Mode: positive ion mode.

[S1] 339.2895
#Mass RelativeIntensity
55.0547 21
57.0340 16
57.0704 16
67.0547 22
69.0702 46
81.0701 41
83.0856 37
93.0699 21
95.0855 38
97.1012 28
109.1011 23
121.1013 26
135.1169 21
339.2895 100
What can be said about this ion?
[M+H-H2O]+ of MG 18:1, C21H40O4; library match, given at the level the spectrum supports. (monoacylglycerol). Observed at 6.1 min.
Annotated peaks: 55.0547 C4H7+ | 57.0340 C3H5O+ | 57.0704 C4H9+ | 67.0547 C5H7+ | 69.0702 C5H9+ | 81.0701 C6H9+ | 83.0856 C6H11+ | 93.0699 C7H9+ | 95.0855 C7H11+ | 97.1012 C7H13+ | 109.1011 C8H13+ | 135.1169 C10H15+ | 339.2895 C21H39O3+ precursor

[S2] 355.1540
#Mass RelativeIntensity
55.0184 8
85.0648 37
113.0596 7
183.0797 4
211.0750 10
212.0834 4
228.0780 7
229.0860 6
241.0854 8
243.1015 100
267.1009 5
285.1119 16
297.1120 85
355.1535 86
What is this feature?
Composition C21H23O5+; not identified further. Confidence 0.91. Observed at 5.2 min.
Annotated peaks: 55.0184 C3H3O+ | 85.0648 C5H9O+ | 113.0596 C6H9O2+ | 211.0750 C14H11O2+ | 229.0860 C14H13O3+ | 241.0854 C15H13O3+ | 243.1015 C15H15O3+ | 267.1009 C17H15O3+ | 285.1119 C17H17O4+ | 297.1120 C18H17O4+ | 355.1535 C21H23O5+ precursor

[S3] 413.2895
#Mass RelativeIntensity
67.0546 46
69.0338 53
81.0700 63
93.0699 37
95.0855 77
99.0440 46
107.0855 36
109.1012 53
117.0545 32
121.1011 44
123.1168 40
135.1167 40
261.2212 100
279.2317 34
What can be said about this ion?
Likely formula C23H40O6 ([M+H]+, ion C23H41O6+). Class: Fatty Acyls. Confidence 0.94. Observed at 5.9 min.
Annotated peaks: 67.0546 C5H7+ | 69.0338 C4H5O+ | 81.0700 C6H9+ | 93.0699 C7H9+ | 95.0855 C7H11+ | 99.0440 C5H7O2+ | 107.0855 C8H11+ | 109.1012 C8H13+ | 117.0545 C5H9O3+ | 123.1168 C9H15+ | 135.1167 C10H15+ | 261.2212 C18H29O+ | 279.2317 C18H31O2+

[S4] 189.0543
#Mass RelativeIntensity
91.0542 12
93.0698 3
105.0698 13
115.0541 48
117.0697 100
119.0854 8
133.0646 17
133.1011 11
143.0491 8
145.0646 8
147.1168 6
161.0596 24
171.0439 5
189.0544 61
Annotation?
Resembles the [M+H]+ spectrum of 6-Methylcoumarin (Cc1ccc2oc(=O)ccc2c1, m/z 161.0597); the precursor differs by +CO. (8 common, 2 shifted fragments) Formula C11H8O3, [M+H]+. Treat the relationship as a lead only. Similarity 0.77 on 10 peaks. Observed at 4.9 min.
Annotated peaks: 91.0542 C7H7+ | 105.0698 C8H9+ | 115.0541 C9H7+ | 117.0697 C9H9+ | 133.0646 C9H9O+ | 143.0491 C10H7O+ | 145.0646 C10H9O+ | 161.0596 C10H9O2+ | 171.0439 C11H7O2+ | 189.0544 C11H9O3+ precursor

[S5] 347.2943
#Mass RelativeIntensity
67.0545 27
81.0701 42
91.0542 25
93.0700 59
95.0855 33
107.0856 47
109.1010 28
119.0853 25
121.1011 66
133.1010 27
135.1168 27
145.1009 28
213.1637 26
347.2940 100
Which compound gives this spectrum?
Composition C23H39O2+; not identified further. Confidence 0.99. Observed at 5.2 min.
Annotated peaks: 67.0545 C5H7+ | 81.0701 C6H9+ | 91.0542 C7H7+ | 93.0700 C7H9+ | 95.0855 C7H11+ | 107.0856 C8H11+ | 109.1010 C8H13+ | 119.0853 C9H11+ | 133.1010 C10H13+ | 135.1168 C10H15+ | 145.1009 C11H13+ | 347.2940 C23H39O2+ precursor

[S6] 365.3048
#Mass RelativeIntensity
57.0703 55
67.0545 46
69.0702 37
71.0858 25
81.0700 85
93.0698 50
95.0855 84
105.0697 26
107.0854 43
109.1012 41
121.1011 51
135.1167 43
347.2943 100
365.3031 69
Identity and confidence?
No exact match. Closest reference: FA 18:1;O2 ([M+H-H2O]+ 297.2424), shifted by +68.0626 (+C5H8). (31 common, 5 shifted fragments) That gives C23H41O3+. The link is tentative. Observed at 5.2 min.
Annotated peaks: 57.0703 C4H9+ | 67.0545 C5H7+ | 69.0702 C5H9+ | 71.0858 C5H11+ | 81.0700 C6H9+ | 93.0698 C7H9+ | 95.0855 C7H11+ | 105.0697 C8H9+ | 107.0854 C8H11+ | 109.1012 C8H13+ | 135.1167 C10H15+ | 347.2943 C23H39O2+ | 365.3031 C23H41O3+ precursor

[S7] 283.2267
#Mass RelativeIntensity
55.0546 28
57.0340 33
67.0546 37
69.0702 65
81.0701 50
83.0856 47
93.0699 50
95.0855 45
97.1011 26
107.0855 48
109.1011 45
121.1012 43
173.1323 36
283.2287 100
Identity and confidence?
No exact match. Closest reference: MG 18:1 ([M+H-H2O]+ 339.2894), shifted by -56.0626 (-C4H8). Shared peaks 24, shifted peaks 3. Ion formula C17H31O3+. Treat the relationship as a lead only. Observed at 5.5 min.
Annotated peaks: 55.0546 C4H7+ | 57.0340 C3H5O+ | 67.0546 C5H7+ | 69.0702 C5H9+ | 81.0701 C6H9+ | 83.0856 C6H11+ | 93.0699 C7H9+ | 95.0855 C7H11+ | 97.1011 C7H13+ | 107.0855 C8H11+ | 109.1011 C8H13+ | 283.2287 C17H31O3+ precursor

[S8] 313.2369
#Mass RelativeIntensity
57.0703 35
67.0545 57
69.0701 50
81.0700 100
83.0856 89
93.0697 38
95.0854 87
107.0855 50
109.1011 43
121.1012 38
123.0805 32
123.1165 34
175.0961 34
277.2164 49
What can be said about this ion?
Composition C18H33O4+; not identified further. Confidence 1.00. Observed at 5.7 min.
Annotated peaks: 57.0703 C4H9+ | 67.0545 C5H7+ | 69.0701 C5H9+ | 81.0700 C6H9+ | 83.0856 C6H11+ | 93.0697 C7H9+ | 95.0854 C7H11+ | 107.0855 C8H11+ | 109.1011 C8H13+ | 123.0805 C8H11O+ | 123.1165 C9H15+ | 175.0961 C8H15O4+ | 277.2164 C18H29O2+

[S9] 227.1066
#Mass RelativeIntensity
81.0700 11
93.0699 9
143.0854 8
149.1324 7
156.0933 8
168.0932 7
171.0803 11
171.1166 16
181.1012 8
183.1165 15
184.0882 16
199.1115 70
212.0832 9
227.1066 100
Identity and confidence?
Composition C15H15O2+; not identified further. Confidence 1.00. Observed at 5.6 min.
Annotated peaks: 81.0700 C6H9+ | 93.0699 C7H9+ | 143.0854 C11H11+ | 156.0933 C12H12+• | 168.0932 C13H12+• | 171.0803 C12H11O+ | 171.1166 C13H15+ | 181.1012 C14H13+ | 183.1165 C14H15+ | 184.0882 C13H12O+• | 199.1115 C14H15O+ | 212.0832 C14H12O2+• | 227.1066 C15H15O2+ precursor

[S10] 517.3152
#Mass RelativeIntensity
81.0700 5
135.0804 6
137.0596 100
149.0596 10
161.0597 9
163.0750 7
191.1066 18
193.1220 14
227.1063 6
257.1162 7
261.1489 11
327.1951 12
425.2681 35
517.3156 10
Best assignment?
Composition C30H45O7+; not identified further. Confidence 0.98. Observed at 5.7 min.
Annotated peaks: 81.0700 C6H9+ | 135.0804 C9H11O+ | 137.0596 C8H9O2+ | 149.0596 C9H9O2+ | 161.0597 C10H9O2+ | 163.0750 C10H11O2+ | 191.1066 C12H15O2+ | 193.1220 C12H17O2+ | 227.1063 C15H15O2+ | 257.1162 C16H17O3+ | 261.1489 C16H21O3+ | 327.1951 C21H27O3+ | 425.2681 C27H37O4+ | 517.3156 C30H45O7+ precursor

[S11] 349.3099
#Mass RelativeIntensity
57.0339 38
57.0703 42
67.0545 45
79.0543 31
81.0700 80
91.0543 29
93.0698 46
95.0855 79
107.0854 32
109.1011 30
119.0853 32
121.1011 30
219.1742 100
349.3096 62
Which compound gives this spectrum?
Composition C23H41O2+; not identified further. Confidence 1.00. Observed at 5.7 min.
Annotated peaks: 57.0339 C3H5O+ | 57.0703 C4H9+ | 67.0545 C5H7+ | 79.0543 C6H7+ | 81.0700 C6H9+ | 91.0543 C7H7+ | 93.0698 C7H9+ | 95.0855 C7H11+ | 107.0854 C8H11+ | 109.1011 C8H13+ | 119.0853 C9H11+ | 219.1742 C15H23O+ | 349.3096 C23H41O2+ precursor

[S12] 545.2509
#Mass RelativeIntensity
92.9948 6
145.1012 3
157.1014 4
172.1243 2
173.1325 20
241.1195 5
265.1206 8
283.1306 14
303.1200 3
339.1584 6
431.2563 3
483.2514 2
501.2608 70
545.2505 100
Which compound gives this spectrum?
Likely formula C31H38O7 ([M+Na]+, ion C31H38NaO7+). Confidence 0.97. Observed at 6.4 min.
Annotated peaks: 92.9948 C3H2NaO2+ | 157.1014 C12H13+ | 173.1325 C13H17+ | 241.1195 C14H18NaO2+ | 265.1206 C16H18NaO2+ | 283.1306 C16H20NaO3+ | 339.1584 C21H23O4+ | 431.2563 C27H36NaO3+ | 501.2608 C30H38NaO5+ | 545.2505 C31H38NaO7+ precursor
Chance of each structure for C31H38O7 [M+Na]+: Calbistrin E, CC(C=CC=C(C)C(O)C(C)C(=O)OC1CC(C)C=C2C=CC3(C)OC=CC(=O)C3(C)C21)=CC=CC(=O)O: 0.45 | not listed: 0.55

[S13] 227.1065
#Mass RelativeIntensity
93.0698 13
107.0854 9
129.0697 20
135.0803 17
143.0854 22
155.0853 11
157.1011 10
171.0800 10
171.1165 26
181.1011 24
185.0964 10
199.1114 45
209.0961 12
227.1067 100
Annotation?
Composition C15H15O2+; not identified further. Confidence 1.00. Observed at 4.9 min.
Annotated peaks: 93.0698 C7H9+ | 107.0854 C8H11+ | 129.0697 C10H9+ | 135.0803 C9H11O+ | 143.0854 C11H11+ | 155.0853 C12H11+ | 157.1011 C12H13+ | 171.0800 C12H11O+ | 171.1165 C13H15+ | 181.1011 C14H13+ | 185.0964 C13H13O+ | 199.1114 C14H15O+ | 209.0961 C15H13O+ | 227.1067 C15H15O2+ precursor

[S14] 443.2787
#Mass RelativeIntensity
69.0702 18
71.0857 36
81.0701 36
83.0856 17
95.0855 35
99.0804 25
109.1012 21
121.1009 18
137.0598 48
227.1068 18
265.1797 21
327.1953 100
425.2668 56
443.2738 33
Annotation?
Composition C27H39O5+; not identified further. Confidence 0.98. Observed at 6.3 min.
Annotated peaks: 69.0702 C5H9+ | 71.0857 C5H11+ | 81.0701 C6H9+ | 83.0856 C6H11+ | 95.0855 C7H11+ | 99.0804 C6H11O+ | 109.1012 C8H13+ | 137.0598 C8H9O2+ | 227.1068 C15H15O2+ | 265.1797 C16H25O3+ | 327.1953 C21H27O3+ | 443.2738 C27H39O5+ precursor

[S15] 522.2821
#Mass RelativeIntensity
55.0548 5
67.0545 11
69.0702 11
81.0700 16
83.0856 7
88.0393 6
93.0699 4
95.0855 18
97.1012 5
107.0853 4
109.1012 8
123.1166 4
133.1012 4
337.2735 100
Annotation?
Composition C24H45NO9P+; not identified further. Class: Glycerophospholipids. Confidence 0.99. Observed at 5.8 min.
Annotated peaks: 55.0548 C4H7+ | 67.0545 C5H7+ | 69.0702 C5H9+ | 81.0700 C6H9+ | 83.0856 C6H11+ | 88.0393 C3H6NO2+ | 93.0699 C7H9+ | 95.0855 C7H11+ | 97.1012 C7H13+ | 107.0853 C8H11+ | 109.1012 C8H13+ | 123.1166 C9H15+ | 133.1012 C10H13+ | 337.2735 C21H37O3+

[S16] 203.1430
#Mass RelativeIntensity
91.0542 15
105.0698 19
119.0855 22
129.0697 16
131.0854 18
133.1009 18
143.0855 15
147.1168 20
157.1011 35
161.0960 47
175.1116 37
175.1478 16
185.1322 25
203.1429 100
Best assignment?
Composition C14H19O+; not identified further. Confidence 1.00. Observed at 5.1 min.
Annotated peaks: 91.0542 C7H7+ | 105.0698 C8H9+ | 119.0855 C9H11+ | 129.0697 C10H9+ | 131.0854 C10H11+ | 133.1009 C10H13+ | 143.0855 C11H11+ | 147.1168 C11H15+ | 157.1011 C12H13+ | 161.0960 C11H13O+ | 175.1116 C12H15O+ | 175.1478 C13H19+ | 185.1322 C14H17+ | 203.1429 C14H19O+ precursor

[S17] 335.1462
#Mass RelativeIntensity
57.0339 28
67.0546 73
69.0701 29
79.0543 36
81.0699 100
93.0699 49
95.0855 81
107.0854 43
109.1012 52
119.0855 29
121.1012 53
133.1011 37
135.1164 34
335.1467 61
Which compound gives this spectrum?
Composition C16H24NaO6+; not identified further. This ion alone may not settle the call. Confidence 0.92. Observed at 5.3 min.
Annotated peaks: 57.0339 C3H5O+ | 67.0546 C5H7+ | 69.0701 C5H9+ | 79.0543 C6H7+ | 81.0699 C6H9+ | 93.0699 C7H9+ | 95.0855 C7H11+ | 107.0854 C8H11+ | 109.1012 C8H13+ | 119.0855 C9H11+ | 133.1011 C10H13+ | 135.1164 C10H15+ | 335.1467 C16H24NaO6+ precursor

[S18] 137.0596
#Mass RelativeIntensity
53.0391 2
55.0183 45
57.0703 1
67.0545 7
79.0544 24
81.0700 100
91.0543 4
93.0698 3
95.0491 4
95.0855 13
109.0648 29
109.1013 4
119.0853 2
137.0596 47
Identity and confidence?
Level 3: related to the [M+H]+ ion of 4-Methylcatechol, Cc1ccc(O)c(O)c1, with +C (+12.0000 Da). (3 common, 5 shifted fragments) That gives C8H8O2 ([M+H]+). The scaffold is a hypothesis. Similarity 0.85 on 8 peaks. Observed at 5.2 min.
Annotated peaks: 53.0391 C4H5+ | 55.0183 C3H3O+ | 67.0545 C5H7+ | 79.0544 C6H7+ | 81.0700 C6H9+ | 91.0543 C7H7+ | 93.0698 C7H9+ | 95.0491 C6H7O+ | 109.0648 C7H9O+ | 137.0596 C8H9O2+ precursor

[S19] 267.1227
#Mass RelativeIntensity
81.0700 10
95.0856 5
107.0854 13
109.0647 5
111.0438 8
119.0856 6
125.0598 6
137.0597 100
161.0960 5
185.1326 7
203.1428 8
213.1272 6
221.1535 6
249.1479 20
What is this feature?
Composition C14H19O5+; not identified further. Confidence 0.97. Observed at 5.2 min.
Annotated peaks: 81.0700 C6H9+ | 95.0856 C7H11+ | 107.0854 C8H11+ | 109.0647 C7H9O+ | 111.0438 C6H7O2+ | 119.0856 C9H11+ | 125.0598 C7H9O2+ | 137.0597 C8H9O2+ | 161.0960 C11H13O+

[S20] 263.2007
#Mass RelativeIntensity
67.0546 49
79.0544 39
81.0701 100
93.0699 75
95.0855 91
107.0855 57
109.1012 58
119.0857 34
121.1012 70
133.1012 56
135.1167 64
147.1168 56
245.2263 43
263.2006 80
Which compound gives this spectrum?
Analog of FA 18:4; mass difference -14.0157, -CH2. (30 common, 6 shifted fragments) That gives C17H26O2 ([M+H]+). Likely change: one CH2 fewer (demethylated form or lower homolog). The link is tentative. Observed at 6.3 min.
Annotated peaks: 67.0546 C5H7+ | 79.0544 C6H7+ | 81.0701 C6H9+ | 93.0699 C7H9+ | 95.0855 C7H11+ | 107.0855 C8H11+ | 109.1012 C8H13+ | 119.0857 C9H11+ | 133.1012 C10H13+ | 135.1167 C10H15+ | 147.1168 C11H15+ | 263.2006 C17H27O2+ precursor

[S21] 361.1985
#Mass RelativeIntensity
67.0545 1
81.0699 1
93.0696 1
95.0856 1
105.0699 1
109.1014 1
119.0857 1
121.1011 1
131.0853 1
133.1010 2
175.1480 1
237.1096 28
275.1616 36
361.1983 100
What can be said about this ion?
Likely formula C19H30O5 ([M+Na]+, ion C19H30NaO5+). Confidence 0.94. Observed at 5.8 min.
Annotated peaks: 133.1010 C10H13+ | 237.1096 C11H18NaO4+ | 275.1616 C15H24NaO3+ | 361.1983 C19H30NaO5+ precursor

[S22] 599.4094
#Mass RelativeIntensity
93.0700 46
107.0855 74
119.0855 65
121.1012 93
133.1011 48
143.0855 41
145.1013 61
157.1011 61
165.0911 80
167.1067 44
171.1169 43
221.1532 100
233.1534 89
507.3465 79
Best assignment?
Composition C40H55O4+; not identified further. Class: Prenol lipids. Confidence 0.99. Observed at 6.2 min.
Annotated peaks: 93.0700 C7H9+ | 107.0855 C8H11+ | 119.0855 C9H11+ | 133.1011 C10H13+ | 143.0855 C11H11+ | 145.1013 C11H13+ | 157.1011 C12H13+ | 165.0911 C10H13O2+ | 167.1067 C10H15O2+ | 171.1169 C13H15+ | 221.1532 C14H21O2+ | 233.1534 C15H21O2+ | 507.3465 C33H47O4+

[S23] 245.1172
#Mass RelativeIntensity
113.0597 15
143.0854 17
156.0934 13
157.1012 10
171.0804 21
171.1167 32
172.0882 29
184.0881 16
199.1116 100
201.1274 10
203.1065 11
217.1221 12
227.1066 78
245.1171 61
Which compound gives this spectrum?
Composition C15H17O3+; not identified further. Confidence 1.00. Observed at 5.6 min.
Annotated peaks: 113.0597 C6H9O2+ | 143.0854 C11H11+ | 156.0934 C12H12+• | 157.1012 C12H13+ | 171.0804 C12H11O+ | 171.1167 C13H15+ | 172.0882 C12H12O+• | 184.0881 C13H12O+• | 199.1116 C14H15O+ | 201.1274 C14H17O+ | 203.1065 C13H15O2+ | 217.1221 C14H17O2+ | 227.1066 C15H15O2+ | 245.1171 C15H17O3+ precursor

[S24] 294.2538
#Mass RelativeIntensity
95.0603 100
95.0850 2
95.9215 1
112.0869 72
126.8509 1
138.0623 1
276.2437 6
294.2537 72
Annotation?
Likely formula C17H31N3O ([M+H]+, ion C17H32N3O+). Class: Fatty Acyls. Confidence 0.98. Observed at 5.0 min.
Annotated peaks: 95.0603 C5H7N2+ | 112.0869 C5H10N3+ | 276.2437 C17H30N3+ | 294.2537 C17H32N3O+ precursor

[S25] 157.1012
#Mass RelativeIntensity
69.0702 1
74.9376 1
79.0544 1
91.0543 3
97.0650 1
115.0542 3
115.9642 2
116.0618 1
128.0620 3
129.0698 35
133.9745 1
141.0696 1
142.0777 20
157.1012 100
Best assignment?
Composition C12H13+; not identified further. Confidence 1.00. Observed at 5.4 min.
Annotated peaks: 69.0702 C5H9+ | 91.0543 C7H7+ | 115.0542 C9H7+ | 129.0698 C10H9+ | 142.0777 C11H10+• | 157.1012 C12H13+ precursor

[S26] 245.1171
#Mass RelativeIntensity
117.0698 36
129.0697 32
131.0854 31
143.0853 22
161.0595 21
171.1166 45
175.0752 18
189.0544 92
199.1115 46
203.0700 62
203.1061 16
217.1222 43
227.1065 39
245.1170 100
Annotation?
Level 3: related to the [M+H-H2O]+ ion of parthenolide, C=C1C(=O)OC2C1CCC(C)=CCCC1(C)OC21, with +O -H2 (+13.9793 Da). (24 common, 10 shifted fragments) That gives C15H17O3+. The scaffold is a hypothesis. Observed at 5.2 min.
Annotated peaks: 117.0698 C9H9+ | 129.0697 C10H9+ | 131.0854 C10H11+ | 143.0853 C11H11+ | 161.0595 C10H9O2+ | 171.1166 C13H15+ | 175.0752 C11H11O2+ | 189.0544 C11H9O3+ | 199.1115 C14H15O+ | 203.0700 C12H11O3+ | 203.1061 C13H15O2+ | 217.1222 C14H17O2+ | 227.1065 C15H15O2+ | 245.1170 C15H17O3+ precursor

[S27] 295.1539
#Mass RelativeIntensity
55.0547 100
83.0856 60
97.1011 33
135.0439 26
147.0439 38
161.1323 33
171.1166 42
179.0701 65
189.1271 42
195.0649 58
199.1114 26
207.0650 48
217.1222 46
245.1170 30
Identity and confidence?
Composition C16H23O5+; not identified further. Confidence 1.00. Observed at 5.2 min.
Annotated peaks: 55.0547 C4H7+ | 83.0856 C6H11+ | 97.1011 C7H13+ | 135.0439 C8H7O2+ | 147.0439 C9H7O2+ | 161.1323 C12H17+ | 171.1166 C13H15+ | 179.0701 C10H11O3+ | 189.1271 C13H17O+ | 195.0649 C10H11O4+ | 199.1114 C14H15O+ | 207.0650 C11H11O4+ | 217.1222 C14H17O2+ | 245.1170 C15H17O3+

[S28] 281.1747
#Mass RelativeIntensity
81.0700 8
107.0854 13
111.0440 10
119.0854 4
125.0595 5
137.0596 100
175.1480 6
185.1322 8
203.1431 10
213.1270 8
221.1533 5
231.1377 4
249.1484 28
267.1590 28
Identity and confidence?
Likely formula C16H24O4 ([M+H]+, ion C16H25O4+). Confidence 0.86. Observed at 5.2 min.
Annotated peaks: 81.0700 C6H9+ | 107.0854 C8H11+ | 111.0440 C6H7O2+ | 119.0854 C9H11+ | 125.0595 C7H9O2+ | 137.0596 C8H9O2+ | 175.1480 C13H19+ | 185.1322 C14H17+ | 203.1431 C14H19O+ | 213.1270 C15H17O+ | 221.1533 C14H21O2+ | 231.1377 C15H19O2+ | 249.1484 C15H21O3+ | 267.1590 C15H23O4+

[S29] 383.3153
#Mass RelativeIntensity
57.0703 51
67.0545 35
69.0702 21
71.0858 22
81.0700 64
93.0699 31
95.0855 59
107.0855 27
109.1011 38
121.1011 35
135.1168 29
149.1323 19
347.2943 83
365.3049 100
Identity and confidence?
Likely formula C23H42O4 ([M+H]+, ion C23H43O4+). Confidence 0.86. Observed at 5.2 min.
Annotated peaks: 57.0703 C4H9+ | 67.0545 C5H7+ | 69.0702 C5H9+ | 71.0858 C5H11+ | 81.0700 C6H9+ | 93.0699 C7H9+ | 95.0855 C7H11+ | 107.0855 C8H11+ | 109.1011 C8H13+ | 135.1168 C10H15+ | 149.1323 C11H17+ | 347.2943 C23H39O2+ | 365.3049 C23H41O3+

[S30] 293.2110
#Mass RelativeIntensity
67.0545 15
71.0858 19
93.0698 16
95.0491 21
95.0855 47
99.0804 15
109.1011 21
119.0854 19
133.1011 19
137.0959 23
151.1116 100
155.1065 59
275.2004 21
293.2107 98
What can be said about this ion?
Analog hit: 8-hydroxy-8-(3-octyloxiran-2-yl)octanoic acid | CCCCCCCCC1OC1C(O)CCCCCCC(=O)O | [M+H-2H2O]+ | delta +13.9793 | +O -H2. 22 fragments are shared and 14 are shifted. That gives C18H29O3+. Treat the relationship as a lead only. Observed at 5.3 min.
Annotated peaks: 67.0545 C5H7+ | 71.0858 C5H11+ | 93.0698 C7H9+ | 95.0491 C6H7O+ | 95.0855 C7H11+ | 99.0804 C6H11O+ | 109.1011 C8H13+ | 119.0854 C9H11+ | 133.1011 C10H13+ | 137.0959 C9H13O+ | 151.1116 C10H15O+ | 155.1065 C9H15O2+ | 275.2004 C18H27O2+ | 293.2107 C18H29O3+ precursor

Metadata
Source given for the study: environmental samples
MS platform: Q Exactive
Study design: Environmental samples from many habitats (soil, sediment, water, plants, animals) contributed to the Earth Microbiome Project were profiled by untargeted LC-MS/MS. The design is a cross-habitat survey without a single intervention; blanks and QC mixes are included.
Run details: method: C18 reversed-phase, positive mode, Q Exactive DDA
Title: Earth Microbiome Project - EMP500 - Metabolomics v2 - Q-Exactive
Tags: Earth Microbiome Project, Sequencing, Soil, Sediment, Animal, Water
